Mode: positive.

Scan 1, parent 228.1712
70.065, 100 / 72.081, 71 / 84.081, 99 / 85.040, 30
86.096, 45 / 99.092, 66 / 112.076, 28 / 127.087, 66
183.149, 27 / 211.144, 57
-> Ion formula C11H22N3O2+; adduct and structure open. Estimated probability 0.97. tR 1.3 min.
Annotated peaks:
  70.065 = C4H8N+
  72.081 = C4H10N+
  84.081 = C5H10N+
  85.040 = C3H5N2O+
  86.096 = C5H12N+
  99.092 = C5H11N2+
  112.076 = C6H10NO+
  127.087 = C6H11N2O+
  183.149 = C10H19N2O+ (CH3NO lost)
  211.144 = C11H19N2O2+ (NH3 lost)

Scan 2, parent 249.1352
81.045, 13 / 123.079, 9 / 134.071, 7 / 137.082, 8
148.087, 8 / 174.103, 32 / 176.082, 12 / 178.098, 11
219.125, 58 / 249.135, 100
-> Ion formula probably C12H17N4O2+. Estimated probability 0.79. tR 1.4 min.
Annotated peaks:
  81.045 = C4H5N2+
  123.079 = C6H9N3+•
  134.071 = C7H8N3+
  137.082 = C6H9N4+
  148.087 = C8H10N3+
  174.103 = C10H12N3+ (C2H5NO2 lost)
  176.082 = C9H10N3O+ (C3H7NO lost)
  178.098 = C9H12N3O+ (C3H5NO lost)
  219.125 = C11H15N4O+ (CH2O lost)
  249.135 = precursor

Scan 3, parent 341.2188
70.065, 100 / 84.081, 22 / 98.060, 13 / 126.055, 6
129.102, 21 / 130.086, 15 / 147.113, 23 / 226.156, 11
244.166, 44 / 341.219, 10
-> Neutral formula C16H28N4O4 ([M+H]+); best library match prolylprolyllysine, SMILES NCCCCC(NC(=O)C1CCCN1C(=O)C1CCCN1)C(=O)O. Isomers are not excluded. Class: Organic Polymers > Polypeptides. tR 1.3 min.
Annotated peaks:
  70.065 = C4H8N+ pyrrolinium (proline/pyrrolidine immonium)
  84.081 = C5H10N+
  98.060 = C5H8NO+ (piece *C(=O)C1CCCN1)
  126.055 = C6H8NO2+
  129.102 = C6H13N2O+
  130.086 = C6H12NO2+ (piece *C(CCCCN)C(=O)O)
  147.113 = C6H15N2O2+ (piece *NC(CCCCN)C(=O)O)
  226.156 = C11H20N3O2+
  244.166 = C11H22N3O3+ (piece *N1CCCC1C(=O)NC(CCCCN)C(=O)O)
  341.219 = precursor

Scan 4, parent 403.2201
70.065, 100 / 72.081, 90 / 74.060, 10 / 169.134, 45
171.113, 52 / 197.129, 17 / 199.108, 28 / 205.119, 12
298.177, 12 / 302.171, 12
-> Ion C17H31N4O7+, likely [M+H]+ of C17H30N4O7; structure open. Estimated probability 0.98. tR 1.4 min.
Annotated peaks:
  70.065 = C4H8N+
  72.081 = C4H10N+
  74.060 = C3H8NO+
  169.134 = C9H17N2O+
  171.113 = C8H15N2O2+
  197.129 = C10H17N2O2+
  199.108 = C9H15N2O3+
  205.119 = C8H17N2O4+
  298.177 = C14H24N3O4+
  302.171 = C13H24N3O5+
Chance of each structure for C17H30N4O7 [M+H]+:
  CC(C)C(NC(=O)C1CCCN1C(=O)C(N)C(C)O)C(=O)NC(CO)C(=O)O (in silico) 19%
  none of these 81%

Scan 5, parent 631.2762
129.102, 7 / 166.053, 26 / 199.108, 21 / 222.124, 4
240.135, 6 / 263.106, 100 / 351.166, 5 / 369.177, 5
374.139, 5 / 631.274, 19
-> Ion C26H43N6O10S+, likely [M+H]+ of C26H42N6O10S; structure open. Class: Polypeptides. Estimated probability 0.92. tR 1.3 min.
Annotated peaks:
  129.102 = C6H13N2O+
  166.053 = C5H12NO3S+
  199.108 = C9H15N2O3+
  222.124 = C11H16N3O2+
  240.135 = C11H18N3O3+
  631.274 = precursor
Chance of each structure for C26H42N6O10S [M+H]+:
  CS(=O)CCC(NC(=O)C1CCCN1C(=O)C(CCC(=O)O)NC(=O)C(CCCCN)NC(=O)C1CCC(=O)N1)C(=O)O (in silico) 23%
  none of these 77%

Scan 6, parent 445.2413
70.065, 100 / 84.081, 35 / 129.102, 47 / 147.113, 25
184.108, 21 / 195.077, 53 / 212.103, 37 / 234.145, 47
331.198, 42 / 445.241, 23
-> Ion C18H33N6O7+, likely [M+H]+ of C18H32N6O7; structure open. Class: Polypeptides. Estimated probability 1.00. tR 1.3 min.
Annotated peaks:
  70.065 = C4H8N+
  84.081 = C5H10N+
  129.102 = C6H13N2O+
  147.113 = C6H15N2O2+
  184.108 = C8H14N3O2+
  195.077 = C9H11N2O3+
  212.103 = C9H14N3O3+
  234.145 = C9H20N3O4+
  331.198 = C14H27N4O5+
  445.241 = precursor
Chance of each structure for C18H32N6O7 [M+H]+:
  NCCCCC(NC(=O)C(CO)NC(=O)C1CCCN1C(=O)C(N)CC(N)=O)C(=O)O (in silico) 23%
  none of these 77%

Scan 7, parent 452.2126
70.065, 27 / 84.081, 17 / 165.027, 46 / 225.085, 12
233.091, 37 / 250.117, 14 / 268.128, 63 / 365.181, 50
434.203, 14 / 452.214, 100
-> Ion C18H31N5NaO7+, likely [M+Na]+ of C18H31N5O7; structure open. Class: Polypeptides. Estimated probability 0.99. tR 1.4 min.
Annotated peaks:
  70.065 = C4H8N+
  84.081 = C5H10N+
  165.027 = C5H6N2NaO3+
  225.085 = C8H14N2NaO4+
  250.117 = C10H17N3NaO3+
  434.203 = C18H29N5NaO6+ (H2O lost)
  452.214 = precursor

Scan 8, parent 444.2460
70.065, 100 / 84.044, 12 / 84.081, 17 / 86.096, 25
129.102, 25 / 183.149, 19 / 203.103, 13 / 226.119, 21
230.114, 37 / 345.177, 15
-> Ion C19H34N5O7+, likely [M+H]+ of C19H33N5O7; structure open. Estimated probability 0.99. tR 1.6 min.
Annotated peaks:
  70.065 = C4H8N+
  84.044 = C4H6NO+
  84.081 = C5H10N+
  86.096 = C5H12N+
  129.102 = C6H13N2O+
  183.149 = C10H19N2O+
  203.103 = C8H15N2O4+
  226.119 = C10H16N3O3+
  230.114 = C9H16N3O4+
  345.177 = C14H25N4O6+ (C5H9NO lost)

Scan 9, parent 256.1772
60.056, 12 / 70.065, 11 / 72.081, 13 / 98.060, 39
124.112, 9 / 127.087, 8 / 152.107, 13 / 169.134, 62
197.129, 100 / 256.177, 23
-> Ion C11H22N5O2+, likely [M+H]+ of C11H21N5O2; structure open. Estimated probability 0.99. tR 1.5 min.
Annotated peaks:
  70.065 = C4H8N+
  72.081 = C4H10N+
  98.060 = C5H8NO+
  124.112 = C8H14N+
  127.087 = C6H11N2O+
  152.107 = C9H14NO+
  169.134 = C9H17N2O+ (C2H5N3O lost)
  197.129 = C10H17N2O2+ (CH5N3 lost)
  256.177 = precursor
Chance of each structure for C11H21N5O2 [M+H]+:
  CC(C)C1NC(=O)C(CCCNC(=N)N)NC1=O (in silico) 20%
  none of these 80%

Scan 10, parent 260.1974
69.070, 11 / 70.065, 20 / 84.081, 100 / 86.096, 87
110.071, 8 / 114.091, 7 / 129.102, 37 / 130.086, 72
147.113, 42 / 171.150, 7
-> Ion formula C12H26N3O3+; adduct and structure open. Class: Carboxylic acids and derivatives. Estimated probability 1.00. tR 1.4 min.
Annotated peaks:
  69.070 = C5H9+
  70.065 = C4H8N+
  84.081 = C5H10N+
  86.096 = C5H12N+
  110.071 = C5H8N3+
  114.091 = C6H12NO+
  129.102 = C6H13N2O+
  130.086 = C6H12NO2+
  147.113 = C6H15N2O2+
  171.150 = C9H19N2O+ (C3H7NO2 lost)

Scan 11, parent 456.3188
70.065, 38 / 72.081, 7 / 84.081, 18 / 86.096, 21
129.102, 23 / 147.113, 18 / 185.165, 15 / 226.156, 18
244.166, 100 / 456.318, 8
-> Ion formula C22H42N5O5+; adduct and structure open. Class: Polypeptides. Estimated probability 1.00. tR 1.6 min.
Annotated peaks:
  70.065 = C4H8N+
  72.081 = C4H10N+
  84.081 = C5H10N+
  86.096 = C5H12N+
  129.102 = C6H13N2O+
  147.113 = C6H15N2O2+
  185.165 = C10H21N2O+
  226.156 = C11H20N3O2+
  244.166 = C11H22N3O3+
  456.318 = precursor

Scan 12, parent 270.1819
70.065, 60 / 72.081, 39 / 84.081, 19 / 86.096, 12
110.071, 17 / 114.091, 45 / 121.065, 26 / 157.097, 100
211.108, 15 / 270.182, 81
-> Best formula C13H23N3O3 as [M+H]+; not identified further. tR 1.3 min.
Annotated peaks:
  70.065 = C4H8N+
  72.081 = C4H10N+
  84.081 = C5H10N+
  86.096 = C5H12N+
  110.071 = C5H8N3+
  114.091 = C6H12NO+
  121.065 = C8H9O+
  157.097 = C7H13N2O2+
  211.108 = C10H15N2O3+ (C3H9N lost)
  270.182 = precursor

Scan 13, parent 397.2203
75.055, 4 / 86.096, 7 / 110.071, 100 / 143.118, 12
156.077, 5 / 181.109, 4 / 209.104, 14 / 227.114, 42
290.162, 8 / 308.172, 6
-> Ion C17H29N6O5+, likely [M+H]+ of C17H28N6O5; structure open. Class: Polypeptides. Estimated probability 1.00. tR 1.7 min.
Annotated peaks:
  86.096 = C5H12N+
  110.071 = C5H8N3+
  143.118 = C7H15N2O+
  156.077 = C6H10N3O2+
  209.104 = C9H13N4O2+
  227.114 = C9H15N4O3+
  290.162 = C14H20N5O2+
  308.172 = C14H22N5O3+ (C3H7NO2 lost)
Chance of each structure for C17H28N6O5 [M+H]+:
  CC(C)CC(NC(=O)CN)C(=O)NC(Cc1cnc[nH]1)C(=O)NC(C)C(=O)O (in silico) 12%
  CCC(C)C(NC(=O)CN)C(=O)NC(Cc1cnc[nH]1)C(=O)NC(C)C(=O)O (in silico) 10%
  none of these 78%

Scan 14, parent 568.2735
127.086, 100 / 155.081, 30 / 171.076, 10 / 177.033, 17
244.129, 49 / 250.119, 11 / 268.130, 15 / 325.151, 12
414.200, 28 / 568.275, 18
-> Ion C24H38N7O9+, likely [M+H]+ of C24H37N7O9; structure open. Estimated probability 0.93. tR 1.5 min.
Annotated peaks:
  127.086 = C6H11N2O+
  155.081 = C7H11N2O2+
  171.076 = C7H11N2O3+
  244.129 = C10H18N3O4+
  250.119 = C12H16N3O3+
  268.130 = C12H18N3O4+
  325.151 = C14H21N4O5+
  568.275 = precursor

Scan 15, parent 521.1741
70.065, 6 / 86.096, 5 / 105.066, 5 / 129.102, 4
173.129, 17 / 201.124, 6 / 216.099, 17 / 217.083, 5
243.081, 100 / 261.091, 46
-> Ion formula C20H33N4O8S2+; adduct and structure open. Another ion of the same compound would help confirm this. Estimated probability 0.91. tR 1.5 min.
Annotated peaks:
  70.065 = C4H8N+
  86.096 = C5H12N+
  105.066 = C3H9N2O2+
  173.129 = C8H17N2O2+
  201.124 = C9H17N2O3+
  216.099 = C8H14N3O4+

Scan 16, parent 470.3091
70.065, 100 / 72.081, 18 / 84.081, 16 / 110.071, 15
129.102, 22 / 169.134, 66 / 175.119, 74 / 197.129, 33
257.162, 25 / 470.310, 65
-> Ion C21H40N7O5+, likely [M+H]+ of C21H39N7O5; structure open. Class: Polypeptides. Estimated probability 0.99. tR 1.5 min.
Annotated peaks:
  70.065 = C4H8N+
  72.081 = C4H10N+
  84.081 = C5H10N+
  110.071 = C5H8N3+
  129.102 = C6H13N2O+
  169.134 = C9H17N2O+
  175.119 = C6H15N4O2+
  197.129 = C10H17N2O2+
  257.162 = C11H21N4O3+
  470.310 = precursor
Chance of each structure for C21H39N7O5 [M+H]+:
  CC(C)C(NC(=O)C1CCCN1)C(=O)NC(C(=O)NC(CCCNC(=N)N)C(=O)O)C(C)C (in silico) 10%
  none of these 90%

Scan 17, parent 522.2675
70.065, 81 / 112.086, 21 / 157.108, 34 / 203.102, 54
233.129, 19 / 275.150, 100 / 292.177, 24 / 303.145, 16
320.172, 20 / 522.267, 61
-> Ion C23H36N7O7+, likely [M+H]+ of C23H35N7O7; structure open. Class: Polypeptides. Estimated probability 1.00. tR 1.3 min.
Annotated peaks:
  70.065 = C4H8N+
  112.086 = C5H10N3+
  157.108 = C6H13N4O+
  203.102 = C8H15N2O4+
  233.129 = C13H17N2O2+
  275.150 = C14H19N4O2+
  292.177 = C14H22N5O2+
  303.145 = C15H19N4O3+
  320.172 = C15H22N5O3+
  522.267 = precursor
Chance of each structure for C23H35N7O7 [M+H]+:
  N=C(N)NCCCC(N)C(=O)NC(Cc1ccc(O)cc1)C(=O)N1CCCC1C(=O)NC(CO)C(=O)O (in silico) 17%
  none of these 83%

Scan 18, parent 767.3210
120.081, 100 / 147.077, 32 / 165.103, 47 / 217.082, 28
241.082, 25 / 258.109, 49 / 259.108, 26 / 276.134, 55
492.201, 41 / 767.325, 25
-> Ion C32H47N8O14+, likely [M+H]+ of C32H46N8O14; structure open. Class: Polypeptides. Estimated probability 0.95. tR 1.5 min.
Annotated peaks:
  120.081 = C8H10N+
  147.077 = C5H11N2O3+
  165.103 = C9H13N2O+
  259.108 = C14H15N2O3+
  276.134 = C14H18N3O3+
  767.325 = precursor
Chance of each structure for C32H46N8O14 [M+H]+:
  NC(=O)CCC(NC(=O)C(CCC(=O)O)NC(=O)C(CCC(=O)O)NC(=O)C(CO)NC(=O)C(CCC(N)=O)NC(=O)C(N)Cc1ccccc1)C(=O)O 48%
  none of these 52%

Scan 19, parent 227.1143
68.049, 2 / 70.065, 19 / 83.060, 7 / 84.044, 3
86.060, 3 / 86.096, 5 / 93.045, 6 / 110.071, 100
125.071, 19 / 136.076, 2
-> Ion formula C9H15N4O3+; adduct and structure open. Class: Carboxylic acids and derivatives. Estimated probability 1.00. tR 1.7 min.
Annotated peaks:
  70.065 = C4H8N+
  83.060 = C4H7N2+
  86.096 = C5H12N+
  93.045 = C5H5N2+
  110.071 = C5H8N3+
  125.071 = C6H9N2O+

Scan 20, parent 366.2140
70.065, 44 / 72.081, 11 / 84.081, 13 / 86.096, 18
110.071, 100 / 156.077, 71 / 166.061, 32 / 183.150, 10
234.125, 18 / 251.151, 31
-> Ion C17H28N5O4+, likely [M+H]+ of C17H27N5O4; structure open. Estimated probability 0.95. tR 1.6 min.
Annotated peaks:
  70.065 = C4H8N+
  72.081 = C4H10N+
  84.081 = C5H10N+
  86.096 = C5H12N+
  110.071 = C5H8N3+
  156.077 = C6H10N3O2+
  166.061 = C7H8N3O2+
  183.150 = C10H19N2O+
  234.125 = C12H16N3O2+
  251.151 = C12H19N4O2+
Chance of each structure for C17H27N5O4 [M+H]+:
  CC(C)CC(N)C(=O)N1CCCC1C(=O)NC(Cc1cnc[nH]1)C(=O)O 49%
  CCC(C)C(N)C(=O)N1CCCC1C(=O)NC(Cc1cnc[nH]1)C(=O)O 6%
  none of these 45%

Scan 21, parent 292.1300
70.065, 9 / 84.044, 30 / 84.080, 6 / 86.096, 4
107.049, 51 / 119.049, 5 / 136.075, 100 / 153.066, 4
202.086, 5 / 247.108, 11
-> Ion formula C14H18N3O4+; adduct and structure open. Class: Carboxylic acids and derivatives. Estimated probability 1.00. tR 1.6 min.
Annotated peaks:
  70.065 = C4H8N+
  84.044 = C4H6NO+
  84.080 = C5H10N+
  86.096 = C5H12N+
  107.049 = C7H7O+
  119.049 = C8H7O+
  136.075 = C8H10NO+
  202.086 = C12H12NO2+ (C2H6N2O2 lost)
  247.108 = C13H15N2O3+ (CH3NO lost)
Chance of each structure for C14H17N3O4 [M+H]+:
  NC(=O)CCC1NC(=O)C(Cc2ccc(O)cc2)NC1=O (in silico) 12%
  none of these 88%

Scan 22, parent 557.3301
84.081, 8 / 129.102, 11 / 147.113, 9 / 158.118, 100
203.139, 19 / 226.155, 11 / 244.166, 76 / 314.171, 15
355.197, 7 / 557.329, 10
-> Ion C25H45N6O8+, likely [M+H]+ of C25H44N6O8; structure open. Estimated probability 1.00. tR 1.6 min.
Annotated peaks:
  84.081 = C5H10N+
  129.102 = C6H13N2O+
  147.113 = C6H15N2O2+
  158.118 = C8H16NO2+
  203.139 = C9H19N2O3+
  226.155 = C11H20N3O2+
  244.166 = C11H22N3O3+
  314.171 = C14H24N3O5+
  355.197 = C16H27N4O5+
  557.329 = precursor

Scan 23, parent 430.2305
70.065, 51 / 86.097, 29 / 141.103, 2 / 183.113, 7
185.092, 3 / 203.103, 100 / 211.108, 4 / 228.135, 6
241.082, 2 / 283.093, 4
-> Ion C18H32N5O7+, likely [M+H]+ of C18H31N5O7; structure open. Class: Polypeptides. Estimated probability 1.00. tR 1.5 min.
Annotated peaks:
  70.065 = C4H8N+
  86.097 = C5H12N+
  183.113 = C9H15N2O2+
  203.103 = C8H15N2O4+
  211.108 = C10H15N2O3+
  228.135 = C10H18N3O3+
  283.093 = C12H15N2O6+
Chance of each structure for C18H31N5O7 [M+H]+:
  CCC(C)C(N)C(=O)NC(CC(N)=O)C(=O)N1CCCC1C(=O)NC(CO)C(=O)O (in silico) 14%
  none of these 86%

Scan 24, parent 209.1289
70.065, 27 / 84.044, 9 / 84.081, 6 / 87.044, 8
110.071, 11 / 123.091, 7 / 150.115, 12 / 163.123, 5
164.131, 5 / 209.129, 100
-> Ion formula C11H17N2O2+; adduct and structure open. Estimated probability 0.96. tR 1.6 min.
Annotated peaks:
  70.065 = C4H8N+
  84.044 = C4H6NO+
  84.081 = C5H10N+
  87.044 = C4H7O2+
  123.091 = C7H11N2+ (C4H6O2 lost)
  150.115 = C9H14N2+•
  163.123 = C10H15N2+ (CH2O2 lost)
  164.131 = C10H16N2+•
  209.129 = precursor

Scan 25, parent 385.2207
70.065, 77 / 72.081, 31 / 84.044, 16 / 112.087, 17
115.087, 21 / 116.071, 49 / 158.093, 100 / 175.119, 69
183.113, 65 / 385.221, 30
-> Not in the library, but it fragments like Pyroglutamylisoleucylarginine (CCC(C)C(NC(=O)C1CCC(=O)N1)C(=O)NC(CCCN=C(N)N)C(=O)O) offset by -14.0157 = -CH2. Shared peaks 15, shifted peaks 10. Formula C16H28N6O5, [M+H]+. Suggests one CH2 fewer (demethylated form or lower homolog). Treat the relationship as a lead only. tR 1.5 min.
Annotated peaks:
  70.065 = C4H8N+
  72.081 = C4H10N+
  84.044 = C4H6NO+
  112.087 = C5H10N3+
  115.087 = C5H11N2O+
  116.071 = C5H10NO2+
  158.093 = C6H12N3O2+
  175.119 = C6H15N4O2+
  183.113 = C9H15N2O2+
  385.221 = precursor

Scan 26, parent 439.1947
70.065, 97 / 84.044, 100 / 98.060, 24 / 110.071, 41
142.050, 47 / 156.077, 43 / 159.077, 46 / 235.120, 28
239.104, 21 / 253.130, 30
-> Ion C18H27N6O7+, likely [M+H]+ of C18H26N6O7; structure open. Estimated probability 0.99. tR 1.4 min.
Annotated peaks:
  70.065 = C4H8N+
  84.044 = C4H6NO+
  98.060 = C5H8NO+
  110.071 = C5H8N3+
  142.050 = C6H8NO3+
  156.077 = C6H10N3O2+
  159.077 = C6H11N2O3+
  235.120 = C11H15N4O2+
  253.130 = C11H17N4O3+

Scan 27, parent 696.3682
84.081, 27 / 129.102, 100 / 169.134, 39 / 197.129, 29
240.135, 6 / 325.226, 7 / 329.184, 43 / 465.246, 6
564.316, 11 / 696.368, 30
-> Ion C30H50N9O10+, likely [M+H]+ of C30H49N9O10; structure open. Class: Polypeptides. Estimated probability 0.99. tR 1.6 min.
Annotated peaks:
  84.081 = C5H10N+
  129.102 = C6H13N2O+
  169.134 = C9H17N2O+
  197.129 = C10H17N2O2+
  240.135 = C11H18N3O3+
  329.184 = C15H21N8O+
  696.368 = precursor
Chance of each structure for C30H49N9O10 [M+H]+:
  CC(C)C(NC(=O)C1CCCN1C(=O)C(CCCCN)NC(=O)C(CCC(N)=O)NC(=O)C1CCC(=O)N1)C(=O)NC(CC(N)=O)C(=O)O (in silico) 14%
  none of these 86%

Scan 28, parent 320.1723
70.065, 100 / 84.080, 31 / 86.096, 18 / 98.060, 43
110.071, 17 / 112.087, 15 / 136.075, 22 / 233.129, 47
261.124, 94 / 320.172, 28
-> Ion formula C15H22N5O3+; adduct and structure open. Estimated probability 1.00. tR 1.3 min.
Annotated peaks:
  70.065 = C4H8N+
  84.080 = C5H10N+
  86.096 = C5H12N+
  98.060 = C5H8NO+
  110.071 = C5H8N3+
  112.087 = C5H10N3+
  136.075 = C8H10NO+
  233.129 = C13H17N2O2+ (C2H5N3O lost)
  261.124 = C14H17N2O3+ (CH5N3 lost)
  320.172 = precursor

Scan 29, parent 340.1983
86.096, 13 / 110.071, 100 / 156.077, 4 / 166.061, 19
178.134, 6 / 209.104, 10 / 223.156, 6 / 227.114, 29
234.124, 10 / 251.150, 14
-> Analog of Histidinyl-Isoleucine (CCC(C)C(NC(=O)C(N)Cc1cnc[nH]1)C(=O)O); mass difference +71.0371, +C3H5NO. (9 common, 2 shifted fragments) Ion C15H26N5O4+, neutral C15H25N5O4. Reads as an alanine-size residue added. The link is tentative. tR 1.7 min.
Annotated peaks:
  86.096 = C5H12N+
  110.071 = C5H8N3+
  156.077 = C6H10N3O2+
  166.061 = C7H8N3O2+
  178.134 = C10H16N3+
  209.104 = C9H13N4O2+
  223.156 = C11H19N4O+
  227.114 = C9H15N4O3+
  251.150 = C12H19N4O2+ (C3H7NO2 lost)

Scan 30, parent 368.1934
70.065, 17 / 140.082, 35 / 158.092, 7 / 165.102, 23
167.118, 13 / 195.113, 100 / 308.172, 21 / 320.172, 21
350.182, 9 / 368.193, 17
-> Ion formula probably C16H26N5O5+. Estimated probability 0.84. tR 1.4 min.
Annotated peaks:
  70.065 = C4H8N+
  140.082 = C6H10N3O+
  158.092 = C6H12N3O2+
  165.102 = C9H13N2O+
  167.118 = C9H15N2O+
  195.113 = C10H15N2O2+
  308.172 = C14H22N5O3+ (C2H4O2 lost)
  320.172 = C15H22N5O3+ (CH4O2 lost)
  350.182 = C16H24N5O4+ (H2O lost)
  368.193 = precursor

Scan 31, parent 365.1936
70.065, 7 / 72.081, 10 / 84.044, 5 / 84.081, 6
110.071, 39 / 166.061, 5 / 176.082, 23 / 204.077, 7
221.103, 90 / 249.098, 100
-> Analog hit: Thyrotropin releasing hormone | N=C(O)C1CCCN1C(=O)C(Cc1cnc[nH]1)N=C(O)C1CCC(O)=N1 | [M+H]+ | delta +2.0157 | +H2. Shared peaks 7, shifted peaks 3. That gives C16H24N6O4 ([M+H]+). Most simply two more hydrogens (a reduced form), position undetermined. Treat the relationship as a lead only. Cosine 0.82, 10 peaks. tR 1.5 min.
Annotated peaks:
  70.065 = C4H8N+
  72.081 = C4H10N+
  84.044 = C4H6NO+
  110.071 = C5H8N3+
  166.061 = C7H8N3O2+
  176.082 = C9H10N3O+
  204.077 = C10H10N3O2+
  221.103 = C10H13N4O2+
  249.098 = C11H13N4O3+

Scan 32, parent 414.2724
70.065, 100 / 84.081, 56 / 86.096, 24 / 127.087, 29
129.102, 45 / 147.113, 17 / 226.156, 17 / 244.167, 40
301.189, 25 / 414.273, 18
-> Ion C19H36N5O5+, likely [M+H]+ of C19H35N5O5; structure open. Class: Polypeptides. Estimated probability 0.96. tR 1.4 min.
Annotated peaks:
  70.065 = C4H8N+
  84.081 = C5H10N+
  86.096 = C5H12N+
  127.087 = C6H11N2O+
  129.102 = C6H13N2O+
  147.113 = C6H15N2O2+
  226.156 = C11H20N3O2+
  414.273 = precursor
Chance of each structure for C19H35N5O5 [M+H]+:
  CC(C)CC(N)C(=O)NCC(=O)N1CCCC1C(=O)NC(CCCCN)C(=O)O (in silico) 13%
  CCC(C)C(N)C(=O)NCC(=O)N1CCCC1C(=O)NC(CCCCN)C(=O)O (in silico) 6%
  none of these 81%

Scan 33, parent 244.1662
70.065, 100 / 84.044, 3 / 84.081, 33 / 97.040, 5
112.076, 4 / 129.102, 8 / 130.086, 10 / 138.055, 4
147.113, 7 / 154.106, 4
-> Ion C11H22N3O3+, likely [M+H]+ of C11H21N3O3; structure open. Class: Carboxylic acids and derivatives. Estimated probability 0.98. tR 1.4 min.
Annotated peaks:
  70.065 = C4H8N+
  84.081 = C5H10N+
  97.040 = C4H5N2O+
  129.102 = C6H13N2O+
  130.086 = C6H12NO2+
  147.113 = C6H15N2O2+ (C5H7NO lost)
Chance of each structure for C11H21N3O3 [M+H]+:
  Lysylproline, NCCCCC(N)C(=O)N1CCCC1C(=O)O 12%
  prolyllysine, NCCCCC(NC(=O)C1CCCN1)C(=O)O 12%
  none of these 76%

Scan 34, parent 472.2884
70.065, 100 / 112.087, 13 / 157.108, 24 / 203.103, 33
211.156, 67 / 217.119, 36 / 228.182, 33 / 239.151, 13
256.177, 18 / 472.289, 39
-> Ion C20H38N7O6+, likely [M+H]+ of C20H37N7O6; structure open. Estimated probability 0.99. tR 1.3 min.
Annotated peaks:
  70.065 = C4H8N+
  112.087 = C5H10N3+
  157.108 = C6H13N4O+
  203.103 = C8H15N2O4+
  211.156 = C10H19N4O+
  217.119 = C9H17N2O4+
  228.182 = C10H22N5O+
  239.151 = C11H19N4O2+
  256.177 = C11H22N5O2+
  472.289 = precursor

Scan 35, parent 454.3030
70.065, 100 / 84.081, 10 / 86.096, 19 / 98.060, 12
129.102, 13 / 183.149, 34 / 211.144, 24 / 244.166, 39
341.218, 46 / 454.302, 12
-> Ion C22H40N5O5+, likely [M+H]+ of C22H39N5O5; structure open. Class: Polypeptides. Estimated probability 0.98. tR 1.6 min.
Annotated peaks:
  70.065 = C4H8N+
  84.081 = C5H10N+
  86.096 = C5H12N+
  98.060 = C5H8NO+
  129.102 = C6H13N2O+
  183.149 = C10H19N2O+
  211.144 = C11H19N2O2+
  244.166 = C11H22N3O3+
  341.218 = C16H29N4O4+
  454.302 = precursor
Chance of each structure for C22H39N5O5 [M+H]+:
  CCC(C)C(N)C(=O)N1CCCC1C(=O)N1CCCC1C(=O)NC(CCCCN)C(=O)O (in silico) 20%
  none of these 80%

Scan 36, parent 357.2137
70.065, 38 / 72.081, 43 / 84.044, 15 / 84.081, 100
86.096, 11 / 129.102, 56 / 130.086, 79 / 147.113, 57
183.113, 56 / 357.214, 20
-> Level 3: related to the [M+H]+ ion of PyroGlu-Pro-Lys, NCCCCC(NC(=O)C1CCCN1C(=O)C1CCC(=O)N1)C(=O)O, with +H2 (+2.0157 Da). 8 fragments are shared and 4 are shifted. Likely C16H28N4O5, observed as [M+H]+. The formula is firmer than the structure. tR 1.4 min.
Annotated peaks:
  70.065 = C4H8N+
  72.081 = C4H10N+
  84.044 = C4H6NO+
  84.081 = C5H10N+
  86.096 = C5H12N+
  129.102 = C6H13N2O+
  130.086 = C6H12NO2+
  147.113 = C6H15N2O2+
  183.113 = C9H15N2O2+
  357.214 = precursor

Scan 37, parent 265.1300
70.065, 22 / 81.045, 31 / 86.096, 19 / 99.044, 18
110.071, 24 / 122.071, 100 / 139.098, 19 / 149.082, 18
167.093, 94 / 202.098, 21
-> Ion formula probably C12H17N4O3+. Estimated probability 0.83. tR 1.4 min.
Annotated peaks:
  70.065 = C4H8N+
  81.045 = C4H5N2+
  86.096 = C5H12N+
  99.044 = C5H7O2+
  110.071 = C5H8N3+
  122.071 = C6H8N3+
  139.098 = C6H11N4+
  149.082 = C7H9N4+
  167.093 = C7H11N4O+ (C5H6O2 lost)
  202.098 = C11H12N3O+ (CH5NO2 lost)

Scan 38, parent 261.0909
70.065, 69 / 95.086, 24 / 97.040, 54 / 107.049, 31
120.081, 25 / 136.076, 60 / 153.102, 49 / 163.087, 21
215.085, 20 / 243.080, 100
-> Ion formula C10H17N2O4S+; adduct and structure open. Class: Biotin and derivatives. Estimated probability 0.99. tR 1.5 min.
Annotated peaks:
  70.065 = C4H8N+
  95.086 = C7H11+
  97.040 = C4H5N2O+
  107.049 = C7H7O+
  120.081 = C8H10N+
  136.076 = C8H10NO+
  153.102 = C8H13N2O+
  163.087 = C9H11N2O+ (CH6O3S lost)
  215.085 = C9H15N2O2S+ (CH2O2 lost)
  243.080 = C10H15N2O3S+ (H2O lost)

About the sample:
Organism or sample type: Escherichia coli
Mass spectrometer: Orbitrap ID-X
Sample: extract: XAD resin; medium: M20; method: Orbitrap ID-X LC-MS/MS
Dataset: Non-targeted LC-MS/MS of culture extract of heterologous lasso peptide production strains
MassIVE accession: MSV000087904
